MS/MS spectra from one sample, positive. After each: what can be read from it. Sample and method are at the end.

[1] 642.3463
70.0655   100 = C4H8N+
72.0811   5 = C4H10N+
84.0446   3
86.0966   4 = C5H12N+
101.0710   3
115.0867   35 = C5H11N2O+
118.0863   8 = C5H12NO2+
143.1181   7 = C7H15N2O+
198.1238   14 = C9H16N3O2+
226.1188   58 = C10H16N3O3+
229.1186   3
355.1617   11 = C15H23N4O6+
357.1772   4
472.2408   18 = C20H34N5O8+ (C8H14N2O2 lost)
Result: Ion C28H48N7O10+, likely [M+H]+ of C28H47N7O10; structure open. Retention 289 s.

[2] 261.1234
68.0499   15 = C4H6N+ (C10H11NO3 lost)
70.0655   4
74.0240   8 = C2H4NO2+ (C12H13NO lost)
86.0602   28 = C4H8NO+ (C10H9NO2 lost)
120.0809   59 = C8H10N+ (C6H7NO3 lost)
142.0653   5 = C10H8N+ (C4H9NO3 lost)
145.0761   31 = C9H9N2+ (C5H8O3 lost)
170.0600   54 = C11H8NO+ (C3H9NO2 lost)
170.0962   3
187.1231   11 = C12H15N2+ (C2H2O3 lost)
188.0707   100 = C11H10NO2+ (C3H7NO lost)
215.1182   15 = C13H15N2O+ (CH2O2 lost)
233.1286   7 = C13H17N2O2+ (CO lost)
261.1236   44 = C14H17N2O3+ (precursor)
Result: The ion is C14H17N2O3+. Retention 290 s.

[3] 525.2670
70.0655   56 = C4H8N+
84.0445   1
86.0966   12 = C5H12N+
101.0711   1
115.0866   5 = C5H11N2O+
130.0499   8 = C5H8NO3+
147.0765   32 = C5H11N2O3+
226.1188   4 = C10H16N3O3+
227.1028   8 = C10H15N2O4+
244.1294   100 = C10H18N3O4+
357.2137   1
Result: The ion is C23H37N6O8+. Retention 290 s.

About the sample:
Organism or sample type: Bacteroides thetaiotaomicron
Acquired on: Q Exactive
This injection: time: 72 h; strain: VPI-5482; treatment: Lettuce extract; method: C18 reverse phase, positive mode, Q Exactive; medium: PSB; extract: C18 SPE, methanol-water (1:1)
Project: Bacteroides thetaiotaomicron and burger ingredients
